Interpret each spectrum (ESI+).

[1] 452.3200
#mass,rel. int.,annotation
101.0959,46,C6H13O+
107.0701,150,C4H11O3+
111.0439,79,C6H7O2+
145.1220,703,C8H17O2+
155.0699,638,C8H11O3+
157.0856,220,C8H13O3+
163.1324,999,C8H19O3+
173.0805,120,C8H13O4+
217.1066,345,C10H17O5+
255.1587,292,
261.1328,126,
273.1686,46,
317.1950,516,
393.2560,44,
ID: Bis[2-(2-butoxyethoxy)ethyl] hexandioate, CCCCOCCOCCOC(=O)CCCCC(=O)OCCOCCOCCCC or a close isomer (C22H42O8, [M+NH4]+). Confidence 0.94. Retention 705 s.
Candidates for C22H42O8 [M+NH4]+, with the chance of each: Bis[2-(2-butoxyethoxy)ethyl] hexandioate, CCCCOCCOCCOC(=O)CCCCC(=O)OCCOCCOCCCC, p=0.36; bis[2-[2-(2-methylpropoxy)ethoxy]ethyl] hexanedioate, CC(C)COCCOCCOC(=O)CCCCC(=O)OCCOCCOCC(C)C, p=0.07; bis[2-(2-butoxyethoxy)ethyl] 3-methylpentanedioate, CCCCOCCOCCOC(=O)CC(C)CC(=O)OCCOCCOCCCC, p=0.03; not listed, p=0.54

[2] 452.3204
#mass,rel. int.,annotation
101.0959,45,C6H13O+
107.0702,115,C4H11O3+
111.0439,74,C6H7O2+
145.1221,686,C8H17O2+
155.0700,662,C8H11O3+
157.0856,202,C8H13O3+
163.1326,999,C8H19O3+
173.0804,123,C8H13O4+
217.1067,352,C10H17O5+
255.1586,325,
261.1325,101,
273.1688,58,
317.1953,498,
ID: Bis[2-(2-butoxyethoxy)ethyl] hexandioate, CCCCOCCOCCOC(=O)CCCCC(=O)OCCOCCOCCCC or a close isomer (C22H42O8, [M+NH4]+). Confidence 0.94. Retention 767 s.
Candidates for C22H42O8 [M+NH4]+, with the chance of each: Bis[2-(2-butoxyethoxy)ethyl] hexandioate, CCCCOCCOCCOC(=O)CCCCC(=O)OCCOCCOCCCC, p=0.36; bis[2-[2-(2-methylpropoxy)ethoxy]ethyl] hexanedioate, CC(C)COCCOCCOC(=O)CCCCC(=O)OCCOCCOCC(C)C, p=0.07; bis[2-(2-butoxyethoxy)ethyl] 3-methylpentanedioate, CCCCOCCOCCOC(=O)CC(C)CC(=O)OCCOCCOCCCC, p=0.03; not listed, p=0.54

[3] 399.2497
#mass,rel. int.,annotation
98.9841,94,H4O4P+
101.0960,137,C6H13O+ (*CCOCCCC)
124.9995,62,C2H6O4P+
143.0101,196,C2H8O5P+
199.0726,999,C6H16O5P+
243.0987,43,C8H20O6P+
299.1612,215,C12H28O6P+ (*OP(=O)(OCCOCCCC)OCCOCCCC)
381.3146,30,
ID: C18H39O7P, seen as [M+H]+. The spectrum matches Tri(butoxyethyl)phosphate, C(CC)COCCOP(=O)(OCCOCCCC)OCCOCCCC (MSI level 2). Retention 907 s.

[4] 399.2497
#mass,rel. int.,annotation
98.9840,101,H4O4P+
101.0961,145,C6H13O+
124.9996,54,C2H6O4P+
143.0102,205,C2H8O5P+
199.0728,999,C6H16O5P+
243.0983,41,C8H20O6P+
299.1614,195,C12H28O6P+
339.2507,36,
399.2458,59,precursor
ID: C18H39O7P, [M+H]+: Tri(butoxyethyl)phosphate or an isomer (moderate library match). CCCCOCCOP(=O)(OCCOCCCC)OCCOCCCC. Retention 969 s.

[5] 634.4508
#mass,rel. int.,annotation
121.0646,219,C8H9O+
131.0701,81,C6H11O3+
133.0856,999,C6H13O3+
147.0801,101,C10H11O+
149.0961,81,C10H13O+
163.1116,42,C11H15O+
165.0907,254,C10H13O2+
175.0963,39,
177.1119,226,C8H17O4+
209.1168,100,C12H17O3+
247.2052,487,C17H27O+
273.2202,74,C19H29O+
291.2311,747,C19H31O2+
335.2574,58,C21H35O3+
ID: Nonoxynol-9, CCCCCCCCCc1ccc(OCCOCCOCCOCCOCCOCCOCCOCCOCCO)cc1 or a close isomer (C33H60O10, [M+NH4]+). Class: Phenol ethers. Confidence 0.96. Retention 1023 s.
Candidates for C33H60O10 [M+NH4]+, with the chance of each: Nonoxynol-9, CCCCCCCCCc1ccc(OCCOCCOCCOCCOCCOCCOCCOCCOCCO)cc1, p=0.41; CCC(C)CCC(CC)c1ccc(OCCOCCOCCOCCOCCOCCOCCOCCOCCO)cc1, p=0.07; CCC(C)CC(C)(CC)c1ccc(OCCOCCOCCOCCOCCOCCOCCOCCOCCO)cc1, p=0.06; CCCCCCC(C)(C)c1ccc(OCCOCCOCCOCCOCCOCCOCCOCCOCCO)cc1, p=0.05; not listed, p=0.41

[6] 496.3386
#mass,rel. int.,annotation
104.1070,565,C5H14NO+
184.0732,999,C5H15NO4P+
313.2734,37,
478.3291,119,C24H49NO6P+ (loss of H2O)
496.3396,250,precursor
ID: LPC 16:0, C24H50NO7P, [M+H]+; lysophosphatidylcholine by its class-specific fragments. The spectrum gives chain length, not branching or attachment site. Retention 1226 s.

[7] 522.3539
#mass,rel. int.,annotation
104.1070,556,C5H14NO+
184.0731,999,C5H15NO4P+
339.2889,32,
504.3443,105,C26H51NO6P+ (loss of H2O)
522.3551,223,precursor
ID: lysophosphatidylcholine; LPC 18:1; C26H52NO7P; [M+H]+. Retention 1285 s.

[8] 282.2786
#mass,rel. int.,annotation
95.0854,72,C7H11+
97.1011,116,C7H13+
109.1011,61,C8H13+
111.1167,86,C8H15+
114.0912,92,C6H12NO+
121.1011,54,C9H13+
128.1067,77,C7H14NO+
135.1166,92,C10H15+
142.1223,56,C8H16NO+
149.1322,79,C11H17+
163.1478,56,
247.2417,255,C18H31+ (loss of H2O + NH3)
265.2520,239,C18H33O+ (loss of NH3)
282.2787,999,precursor
ID: FA 18:1 amide, C18H35NO, [M+H]+ (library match). Retention 1635 s.

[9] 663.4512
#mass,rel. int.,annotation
383.1420,38,
439.2022,536,C26H32O4P+
495.2646,999,C30H40O4P+
551.3276,725,C34H48O4P+
607.3892,90,C38H56O4P+ (loss of C4H8)
ID: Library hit: Tris(2,4-di-tert-butylphenyl)phosphate; C42H63O4P; [M+H]+; CC(C)(C)c1ccc(OP(=O)(Oc2ccc(C(C)(C)C)cc2C(C)(C)C)Oc2ccc(C(C)(C)C)cc2C(C)(C)C)c(C(C)(C)C)c1. A positional isomer or stereoisomer could give the same spectrum. Retention 2275 s.

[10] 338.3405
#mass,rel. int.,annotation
95.0854,130,C7H11+
97.1011,202,C7H13+
109.1011,116,C8H13+
111.1167,145,C8H15+
114.0912,135,C6H12NO+
121.1010,101,C9H13+
128.1067,120,C7H14NO+
135.1166,141,C10H15+
142.1223,94,C8H16NO+
149.1323,132,C11H17+
163.1478,89,C12H19+
303.3040,379,C22H39+ (loss of H2O + NH3)
321.3147,385,C22H41O+ (loss of NH3)
338.3409,999,precursor
ID: Ion C22H44NO+, likely [M+H]+ of C22H43NO; structure open. Class: Fatty Acyls. Confidence 0.97. Retention 2443 s.

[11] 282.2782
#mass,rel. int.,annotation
95.0854,72,C7H11+
97.1011,111,C7H13+
109.1010,64,C8H13+
111.1168,64,C8H15+
114.0912,92,C6H12NO+
128.1067,74,C7H14NO+
135.1165,83,C10H15+
139.1116,49,C9H15O+
142.1225,63,C8H16NO+
149.1323,75,C11H17+
163.1476,61,
247.2416,232,C18H31+ (loss of H2O + NH3)
265.2522,205,C18H33O+ (loss of NH3)
282.2791,999,precursor
ID: FA 18:1 amide, C18H35NO, [M+H]+ (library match). Retention 2464 s.

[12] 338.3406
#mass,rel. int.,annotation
95.0855,107,C7H11+
97.1011,163,C7H13+
109.1011,94,C8H13+
111.1167,128,C8H15+
114.0912,123,C6H12NO+
121.1011,76,C9H13+
123.1167,72,C9H15+
128.1068,104,C7H14NO+
135.1167,123,C10H15+
142.1224,76,C8H16NO+
149.1323,106,C11H17+
303.3040,314,C22H39+ (loss of H2O + NH3)
321.3148,317,C22H41O+ (loss of NH3)
338.3411,999,precursor
ID: Ion C22H44NO+, likely [M+H]+ of C22H43NO; structure open. Confidence 0.97. Retention 2546 s.

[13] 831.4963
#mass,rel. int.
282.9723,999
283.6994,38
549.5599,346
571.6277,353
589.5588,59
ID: Unknown. Retention 2779 s.

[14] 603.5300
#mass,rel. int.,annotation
93.0699,86,C7H9+
95.0855,543,C7H11+
97.1012,290,C7H13+
107.0856,114,C8H11+
109.1012,376,C8H13+
111.1168,132,C8H15+
121.1011,261,C9H13+
123.1167,128,C9H15+
135.1167,262,C10H15+
149.1324,169,C11H17+
163.1479,90,C12H19+
247.2418,138,C18H31+
265.2523,403,C18H33O+
603.5340,999,precursor
ID: Ion C39H71O4+, likely [M+H-H2O]+ of C39H72O5; structure open. Class: Glycerolipids. Confidence 0.96. Retention 3081 s.

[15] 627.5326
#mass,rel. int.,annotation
93.0699,401,C7H9+
95.0855,564,C7H11+
97.1011,221,C7H13+
107.0855,309,C8H11+
109.1011,324,C8H13+
121.1011,416,C9H13+
123.1167,161,C9H15+
135.1167,366,C10H15+
149.1323,156,C11H17+
205.1947,198,C15H25+
265.2523,183,C18H33O+
271.2417,108,C20H31+
339.2888,999,C21H39O3+
627.5340,519,precursor
ID: Ion C41H71O4+, likely [M+H-H2O]+ of C41H72O5; structure open. Confidence 0.96. Retention 3096 s.

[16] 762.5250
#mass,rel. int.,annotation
95.0854,44,C7H11+
109.1012,39,
184.0730,999,
185.0767,114,
186.0773,38,
265.2516,42,C18H33O+
339.2889,33,
577.5179,381,C37H69O4+
ID: [M+H]+ of PS 34:1, C40H76NO10P (rule-based lipid annotation). Retention 3102 s.

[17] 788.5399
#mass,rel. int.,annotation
95.0854,104,C7H11+
97.1010,52,C7H13+
109.1010,71,C8H13+
111.1167,30,
121.1010,41,C9H13+
123.1166,44,C9H15+
135.1165,42,C10H15+
184.0730,959,
185.0766,44,
265.2517,85,C18H33O+
339.2888,58,C21H39O3+
341.3038,63,C21H41O3+
352.2837,40,C21H38NO3+
603.5336,999,C39H71O4+
ID: [M+H]+ of PS 36:2, C42H78NO10P (rule-based lipid annotation). Retention 3261 s.

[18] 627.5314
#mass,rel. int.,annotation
91.0542,200,C7H7+
93.0699,661,C7H9+
95.0855,817,C7H11+
97.1011,321,C7H13+
107.0855,508,C8H11+
109.1011,508,C8H13+
121.1010,736,C9H13+
123.1166,176,C9H15+
135.1166,553,C10H15+
149.1322,265,C11H17+
205.1947,217,C15H25+
265.2519,173,C18H33O+
339.2888,999,C21H39O3+
627.5326,271,precursor
ID: Ion C41H71O4+, likely [M+H-H2O]+ of C41H72O5; structure open. Confidence 0.96. Retention 3445 s.

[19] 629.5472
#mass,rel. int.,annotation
93.0698,140,C7H9+
95.0854,719,C7H11+
97.1011,238,C7H13+
107.0854,155,C8H11+
109.1010,477,C8H13+
111.1167,111,C8H15+
121.1010,342,C9H13+
123.1165,210,C9H15+
135.1166,265,C10H15+
137.1323,92,C10H17+
149.1322,151,C11H17+
265.2520,227,C18H33O+
291.2677,150,C20H35O+
629.5491,999,precursor
ID: Ion formula probably C41H73O4+. Retention 3486 s.

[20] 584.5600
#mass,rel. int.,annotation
264.2680,179,C18H34N+
265.2518,62,C18H33O+
282.2785,324,C18H36NO+
284.2943,87,C18H38NO+
300.2891,345,C18H38NO2+
318.2995,195,C18H40NO3+
548.5389,136,C36H70NO2+ (loss of 2 H2O)
566.5486,999,C36H72NO3+ (loss of H2O)
ID: Ion C36H74NO4+, likely [M+H]+ of C36H73NO4; structure open. Class: Sphingolipids. Confidence 1.00. Retention 3505 s.

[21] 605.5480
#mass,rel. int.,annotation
93.0699,136,C7H9+
95.0855,999,C7H11+
97.1011,471,C7H13+
107.0854,126,C8H11+
109.1011,637,C8H13+
111.1167,211,C8H15+
121.1011,300,C9H13+
123.1166,295,C9H15+
135.1166,282,C10H15+
137.1323,115,C10H17+
149.1323,154,C11H17+
247.2417,69,C18H31+
265.2523,123,C18H33O+
605.5486,240,precursor
ID: Ion C39H73O4+, likely [M+H-H2O]+ of C39H74O5; structure open. Confidence 0.95. Retention 3581 s.

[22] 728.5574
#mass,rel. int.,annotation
95.0855,76,C7H11+
97.1011,40,C7H13+
109.1011,57,C8H13+
121.1011,44,C9H13+
135.1166,42,C10H15+
245.2261,37,
292.2997,62,C20H38N+
294.3152,35,
337.2736,342,C21H37O3+
339.2888,999,C21H39O3+
364.2606,53,C18H39NO4P+
365.3045,316,C23H41O3+
390.2760,158,C20H41NO4P+
392.2918,81,C20H43NO4P+
ID: Ion C41H79NO7P+, likely [M+H]+ of C41H78NO7P; structure open. Confidence 1.00. Retention 3631 s.

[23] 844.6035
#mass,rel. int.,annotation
184.0731,999,C5H15NO4P+
185.0768,209,
186.0775,80,
659.5939,39,
ID: Ion C46H87NO10P+, likely [M+H]+ of C46H86NO10P; structure open. Confidence 0.97. Retention 3781 s.

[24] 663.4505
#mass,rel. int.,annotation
95.0854,32,
264.2680,48,
282.2786,37,
300.2894,38,
439.2022,168,C26H32O4P+
495.2643,999,C30H40O4P+
551.3273,500,C34H48O4P+
607.3895,103,C38H56O4P+ (loss of C4H8)
644.6291,67,
645.6349,79,
ID: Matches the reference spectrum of Tris(2,4-di-tert-butylphenyl)phosphate. Formula C42H63O4P, ion [M+H]+, structure CC(C)(C)c1ccc(OP(=O)(Oc2ccc(C(C)(C)C)cc2C(C)(C)C)Oc2ccc(C(C)(C)C)cc2C(C)(C)C)c(C(C)(C)C)c1. Retention 3884 s.

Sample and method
Sample origin: Homo sapiens
Mass spectrometer: LTQ Orbitrap Velos
Preparation in this study: MPLEx chloroform/methanol extraction; lipid (organic) phase analysed by LC-MS/MS on LTQ Orbitrap Velos, positive mode, HSS T3 column.
Treatment: icMERS-CoV infection
Extract: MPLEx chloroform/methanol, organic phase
Method: lipidomics, positive mode, LTQ Orbitrap Velos, HSS T3 column
Material: primary human airway epithelial cells
Time: 0 h
Study: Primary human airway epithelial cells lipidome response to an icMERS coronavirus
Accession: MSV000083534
